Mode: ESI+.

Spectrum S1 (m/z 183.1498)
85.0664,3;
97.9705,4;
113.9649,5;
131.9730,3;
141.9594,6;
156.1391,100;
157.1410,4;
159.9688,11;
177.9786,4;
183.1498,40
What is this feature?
Likely formula C10H18N2O ([M+H]+, ion C10H19N2O+). Estimated probability 0.92. It comes off at 1.2 min.
Annotated peaks: m/z 183.1498 C10H19N2O+ precursor; m/z 156.1391 C9H18NO+ (HCN lost)

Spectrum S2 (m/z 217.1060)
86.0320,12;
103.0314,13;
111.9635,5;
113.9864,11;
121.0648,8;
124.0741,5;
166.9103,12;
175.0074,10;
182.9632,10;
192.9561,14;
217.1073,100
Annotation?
Not annotated. It comes off at 1.3 min.

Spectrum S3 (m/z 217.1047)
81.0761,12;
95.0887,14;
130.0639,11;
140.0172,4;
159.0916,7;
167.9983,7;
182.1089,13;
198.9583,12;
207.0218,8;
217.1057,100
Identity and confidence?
No annotation. It comes off at 2.0 min.

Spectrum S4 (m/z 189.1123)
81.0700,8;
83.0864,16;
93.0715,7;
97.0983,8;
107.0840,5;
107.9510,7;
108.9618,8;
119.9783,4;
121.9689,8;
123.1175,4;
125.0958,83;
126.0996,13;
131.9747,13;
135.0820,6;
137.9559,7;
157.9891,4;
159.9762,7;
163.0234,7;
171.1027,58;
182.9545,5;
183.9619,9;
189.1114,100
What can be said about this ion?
Likely formula C9H16O4 ([M+H]+, ion C9H17O4+). Estimated probability 0.93. It comes off at 2.3 min.
Chance of each structure for C9H16O4 [M+H]+: Azelaic acid, O=C(O)CCCCCCCC(=O)O 0.13; none of these 0.87
Annotated peaks: m/z 189.1114 C9H17O4+ precursor; m/z 171.1027 C9H15O3+ (H2O lost); m/z 135.0820 C9H11O+ (3 H2O lost); m/z 125.0958 C8H13O+ (CH2O2 + H2O lost); m/z 83.0864 C6H11+; m/z 81.0700 C6H9+

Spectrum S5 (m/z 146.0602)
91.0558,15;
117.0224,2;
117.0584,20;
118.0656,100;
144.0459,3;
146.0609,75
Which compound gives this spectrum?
The ion is C9H8NO+. Estimated probability 1.00. It comes off at 2.4 min.
Annotated peaks: m/z 146.0609 C9H8NO+ precursor; m/z 118.0656 C8H8N+ (CO lost); m/z 117.0584 C8H7N+•

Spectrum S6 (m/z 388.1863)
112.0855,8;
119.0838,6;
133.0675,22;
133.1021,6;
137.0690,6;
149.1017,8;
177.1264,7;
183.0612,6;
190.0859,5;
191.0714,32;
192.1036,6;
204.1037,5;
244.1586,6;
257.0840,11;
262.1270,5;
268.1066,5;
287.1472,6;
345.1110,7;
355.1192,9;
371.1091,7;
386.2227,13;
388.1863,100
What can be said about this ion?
Unknown. It comes off at 2.7 min.

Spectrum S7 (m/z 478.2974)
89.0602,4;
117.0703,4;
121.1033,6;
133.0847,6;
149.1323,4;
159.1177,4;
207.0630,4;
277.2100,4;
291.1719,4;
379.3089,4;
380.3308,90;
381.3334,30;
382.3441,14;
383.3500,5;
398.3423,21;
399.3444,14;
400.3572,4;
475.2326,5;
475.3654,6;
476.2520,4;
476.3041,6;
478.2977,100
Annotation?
Not annotated. It comes off at 2.8 min.

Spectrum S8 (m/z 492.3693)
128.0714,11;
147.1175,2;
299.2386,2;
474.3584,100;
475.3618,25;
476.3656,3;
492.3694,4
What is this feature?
Likely formula C29H49NO5 ([M+H]+, ion C29H50NO5+). Likely class: Steroids and steroid derivatives. Estimated probability 0.91. It comes off at 2.8 min.
Annotated peaks: m/z 492.3694 C29H50NO5+ precursor; m/z 474.3584 C29H48NO4+ (H2O lost); m/z 128.0714 C6H10NO2+

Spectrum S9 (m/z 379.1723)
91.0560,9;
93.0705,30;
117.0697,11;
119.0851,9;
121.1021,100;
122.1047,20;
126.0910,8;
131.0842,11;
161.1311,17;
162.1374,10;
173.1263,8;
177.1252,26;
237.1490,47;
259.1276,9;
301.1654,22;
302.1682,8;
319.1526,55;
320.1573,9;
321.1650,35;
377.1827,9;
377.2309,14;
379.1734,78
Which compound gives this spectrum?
Likely formula C18H28O7 ([M+Na]+, ion C18H28NaO7+). Likely class: Carboxylic acids and derivatives. Estimated probability 0.95. It comes off at 3.0 min.
Annotated peaks: m/z 379.1734 C18H28NaO7+ precursor; m/z 319.1526 C16H24NaO5+ (C2H4O2 lost); m/z 301.1654 C15H25O6+ (C3H3NaO lost); m/z 237.1490 C14H21O3+; m/z 177.1252 C10H18NaO+; m/z 121.1021 C9H13+; m/z 119.0851 C9H11+; m/z 117.0697 C9H9+; m/z 93.0705 C7H9+

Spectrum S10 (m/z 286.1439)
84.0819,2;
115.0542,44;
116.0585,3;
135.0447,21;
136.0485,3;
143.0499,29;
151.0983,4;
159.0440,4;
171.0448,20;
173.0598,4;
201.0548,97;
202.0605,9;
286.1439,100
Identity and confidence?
The ion is C17H20NO3+. Likely class: Benzodioxoles. Estimated probability 1.00. It comes off at 3.6 min.
Annotated peaks: m/z 286.1439 C17H20NO3+ precursor; m/z 201.0548 C12H9O3+ (C5H11N lost); m/z 173.0598 C11H9O2+; m/z 171.0448 C11H7O2+; m/z 159.0440 C10H7O2+; m/z 143.0499 C10H7O+; m/z 135.0447 C8H7O2+; m/z 115.0542 C9H7+

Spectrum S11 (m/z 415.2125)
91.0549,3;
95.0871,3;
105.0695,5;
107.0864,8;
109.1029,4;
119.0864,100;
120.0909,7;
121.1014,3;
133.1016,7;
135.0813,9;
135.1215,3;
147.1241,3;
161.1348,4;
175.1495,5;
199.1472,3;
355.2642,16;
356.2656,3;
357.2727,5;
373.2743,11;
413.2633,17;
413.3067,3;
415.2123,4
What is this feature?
The ion is C24H31O6+. Estimated probability 0.98. It comes off at 3.6 min.
Annotated peaks: m/z 415.2123 C24H31O6+ precursor; m/z 175.1495 C13H19+; m/z 135.0813 C9H11O+; m/z 133.1016 C10H13+; m/z 119.0864 C9H11+; m/z 107.0864 C8H11+; m/z 105.0695 C8H9+

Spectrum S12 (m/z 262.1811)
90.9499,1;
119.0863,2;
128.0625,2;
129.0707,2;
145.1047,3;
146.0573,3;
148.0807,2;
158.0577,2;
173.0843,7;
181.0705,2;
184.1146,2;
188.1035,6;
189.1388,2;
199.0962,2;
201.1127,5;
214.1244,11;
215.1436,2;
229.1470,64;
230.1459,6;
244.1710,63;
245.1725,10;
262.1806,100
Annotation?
Likely formula C16H23NO2 ([M+H]+, ion C16H24NO2+). Estimated probability 0.92. It comes off at 4.0 min.
Annotated peaks: m/z 262.1806 C16H24NO2+ precursor; m/z 244.1710 C16H22NO+ (H2O lost); m/z 229.1470 C15H19NO+•; m/z 214.1244 C14H16NO+ (C2H8O lost); m/z 173.0843 C11H11NO+•

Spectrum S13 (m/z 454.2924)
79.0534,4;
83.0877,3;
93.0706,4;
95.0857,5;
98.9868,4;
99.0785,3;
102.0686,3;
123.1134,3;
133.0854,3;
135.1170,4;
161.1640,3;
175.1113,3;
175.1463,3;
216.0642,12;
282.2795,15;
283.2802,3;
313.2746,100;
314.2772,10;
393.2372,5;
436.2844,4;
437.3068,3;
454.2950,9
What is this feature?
[M+H]+ of LPE 16:0, C21H44NO7P (rule-based lipid annotation). It comes off at 4.1 min.
Annotated peaks: m/z 454.2950 C21H45NO7P+ precursor; m/z 436.2844 C21H43NO6P+ (H2O lost); m/z 313.2746 C19H37O3+; m/z 282.2795 C18H36NO+; m/z 216.0642 C5H15NO6P+; m/z 135.1170 C10H15+; m/z 95.0857 C7H11+; m/z 93.0706 C7H9+

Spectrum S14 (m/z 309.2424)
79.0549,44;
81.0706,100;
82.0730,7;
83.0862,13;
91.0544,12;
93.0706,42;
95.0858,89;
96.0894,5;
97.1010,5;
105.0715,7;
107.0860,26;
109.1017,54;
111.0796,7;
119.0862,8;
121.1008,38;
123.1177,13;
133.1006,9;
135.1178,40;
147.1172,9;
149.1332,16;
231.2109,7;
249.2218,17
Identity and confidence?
The ion is C19H33O3+. Estimated probability 1.00. It comes off at 4.2 min.
Chance of each structure for C19H34O4 [M+H-H2O]+: Avocadyne Acetate, C#CCCCCCCCCCCCC(O)CC(O)COC(C)=O 0.11; none of these 0.89
Annotated peaks: m/z 249.2218 C17H29O+ (C2H4O2 lost); m/z 231.2109 C17H27+ (C2H6O3 lost); m/z 149.1332 C11H17+; m/z 147.1172 C11H15+; m/z 135.1178 C10H15+; m/z 123.1177 C9H15+; m/z 121.1008 C9H13+; m/z 119.0862 C9H11+; m/z 109.1017 C8H13+; m/z 107.0860 C8H11+; m/z 97.1010 C7H13+; m/z 95.0858 C7H11+; m/z 93.0706 C7H9+; m/z 91.0544 C7H7+; m/z 83.0862 C6H11+; m/z 81.0706 C6H9+; m/z 79.0549 C6H7+

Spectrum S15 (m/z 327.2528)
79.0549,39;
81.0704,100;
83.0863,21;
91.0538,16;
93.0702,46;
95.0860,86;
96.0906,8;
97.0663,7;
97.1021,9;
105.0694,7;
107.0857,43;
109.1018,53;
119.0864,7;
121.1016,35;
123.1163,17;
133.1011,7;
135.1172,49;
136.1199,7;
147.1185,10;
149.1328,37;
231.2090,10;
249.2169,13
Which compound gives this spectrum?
Likely formula C19H34O4 ([M+H]+, ion C19H35O4+). Likely class: Fatty Acyls. Estimated probability 0.82. It comes off at 4.2 min.
Chance of each structure for C19H34O4 [M+H]+: Avocadyne Acetate, C#CCCCCCCCCCCCC(O)CC(O)COC(C)=O 0.30; 1,2-dihydroxyheptadec-16-yn-4-yl acetate, C#CCCCCCCCCCCCC(CC(O)CO)OC(C)=O 0.05; none of these 0.65
Annotated peaks: m/z 149.1328 C11H17+; m/z 135.1172 C10H15+; m/z 133.1011 C10H13+; m/z 121.1016 C9H13+; m/z 119.0864 C9H11+; m/z 109.1018 C8H13+; m/z 107.0857 C8H11+; m/z 105.0694 C8H9+; m/z 97.1021 C7H13+; m/z 95.0860 C7H11+; m/z 93.0702 C7H9+; m/z 91.0538 C7H7+; m/z 83.0863 C6H11+; m/z 81.0704 C6H9+; m/z 79.0549 C6H7+

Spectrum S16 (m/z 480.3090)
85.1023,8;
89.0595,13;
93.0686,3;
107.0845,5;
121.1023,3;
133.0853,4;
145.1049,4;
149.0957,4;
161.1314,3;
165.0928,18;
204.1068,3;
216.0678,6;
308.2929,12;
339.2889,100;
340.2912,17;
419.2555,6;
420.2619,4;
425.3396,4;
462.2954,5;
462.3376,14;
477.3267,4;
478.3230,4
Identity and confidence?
lysophosphatidylethanolamine; LPE 18:1; C23H46NO7P; [M+H]+. It comes off at 4.3 min.
Annotated peaks: m/z 89.0595 C4H9O2+; m/z 85.1023 C6H13+

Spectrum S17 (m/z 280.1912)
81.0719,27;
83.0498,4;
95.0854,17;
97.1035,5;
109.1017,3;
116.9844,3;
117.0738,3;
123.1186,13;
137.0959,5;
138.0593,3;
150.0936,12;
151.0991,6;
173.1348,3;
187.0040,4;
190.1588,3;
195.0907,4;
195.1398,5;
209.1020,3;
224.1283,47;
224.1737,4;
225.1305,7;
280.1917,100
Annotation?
Likely formula C16H25NO3 ([M+H]+, ion C16H26NO3+). Estimated probability 0.93. It comes off at 4.3 min.
Chance of each structure for C16H25NO3 [M+H]+: Axomadol, COc1cccc(C2(O)CC(O)CCC2CN(C)C)c1 0.32; none of these 0.68
Annotated peaks: m/z 280.1917 C16H26NO3+ precursor; m/z 224.1283 C12H18NO3+ (C4H8 lost); m/z 195.1398 C12H19O2+ (C4H7NO lost); m/z 151.0991 C9H13NO+•; m/z 137.0959 C9H13O+; m/z 109.1017 C8H13+; m/z 95.0854 C7H11+; m/z 83.0498 C5H7O+

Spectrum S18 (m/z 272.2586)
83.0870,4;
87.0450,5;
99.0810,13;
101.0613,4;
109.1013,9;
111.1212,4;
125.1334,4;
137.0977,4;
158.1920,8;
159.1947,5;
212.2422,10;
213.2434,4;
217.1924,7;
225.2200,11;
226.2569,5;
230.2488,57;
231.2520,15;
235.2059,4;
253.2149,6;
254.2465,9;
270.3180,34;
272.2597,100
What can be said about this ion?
The ion is C16H34NO2+. Estimated probability 0.99. It comes off at 4.4 min.
Annotated peaks: m/z 272.2597 C16H34NO2+ precursor; m/z 230.2488 C14H32NO+ (C2H2O lost); m/z 158.1920 C10H24N+; m/z 125.1334 C9H17+; m/z 109.1013 C8H13+; m/z 99.0810 C6H11O+; m/z 87.0450 C4H7O2+

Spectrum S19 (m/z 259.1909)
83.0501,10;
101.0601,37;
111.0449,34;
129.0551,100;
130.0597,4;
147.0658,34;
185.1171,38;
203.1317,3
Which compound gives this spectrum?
Neutral formula C14H26O4 ([M+H]+); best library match dibutyladipate, SMILES CCCCOC(=O)CCCCC(=O)OCCCC. No standard was run, so an isomer is possible. Class: Lipids and lipid-like molecules / Fatty Acyls. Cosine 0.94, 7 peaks. It comes off at 4.5 min.
Annotated peaks: m/z 185.1171 C10H17O3+ from *C(=O)CCCCC(=O)OCCCC; m/z 147.0658 C6H11O4+; m/z 129.0551 C6H9O3+; m/z 111.0449 C6H7O2+; m/z 101.0601 C5H9O2+ from *C(=O)OCCCC; m/z 83.0501 C5H7O+

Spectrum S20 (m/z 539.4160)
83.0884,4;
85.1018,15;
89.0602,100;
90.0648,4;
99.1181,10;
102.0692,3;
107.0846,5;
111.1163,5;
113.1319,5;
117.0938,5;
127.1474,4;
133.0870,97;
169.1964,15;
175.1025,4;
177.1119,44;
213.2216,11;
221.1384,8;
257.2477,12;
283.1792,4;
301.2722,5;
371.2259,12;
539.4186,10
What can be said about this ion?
Likely formula C28H58O9 ([M+H]+, ion C28H59O9+). Likely class: Organooxygen compounds. Estimated probability 0.96. It comes off at 4.6 min.
Chance of each structure for C28H58O9 [M+H]+: Octaethylene glycol monododecyl ether, CCCCCCCCCCCCOCCOCCOCCOCCOCCOCCOCCOCCO 0.50; none of these 0.50
Annotated peaks: m/z 539.4186 C28H59O9+ precursor; m/z 257.2477 C16H33O2+; m/z 221.1384 C10H21O5+; m/z 213.2216 C14H29O+; m/z 169.1964 C12H25+; m/z 133.0870 C6H13O3+; m/z 111.1163 C8H15+; m/z 99.1181 C7H15+; m/z 89.0602 C4H9O2+; m/z 85.1018 C6H13+

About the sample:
Sample origin: Homo sapiens
Acquired on: maXis
Preparation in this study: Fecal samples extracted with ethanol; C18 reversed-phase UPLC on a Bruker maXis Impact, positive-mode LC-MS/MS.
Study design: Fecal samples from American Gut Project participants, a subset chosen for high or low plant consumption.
Sample: method: C18 RP-UPLC, Bruker maXis Impact, positive mode; extract: ethanol; material: feces
Study: AGP high/low plant consumption subset
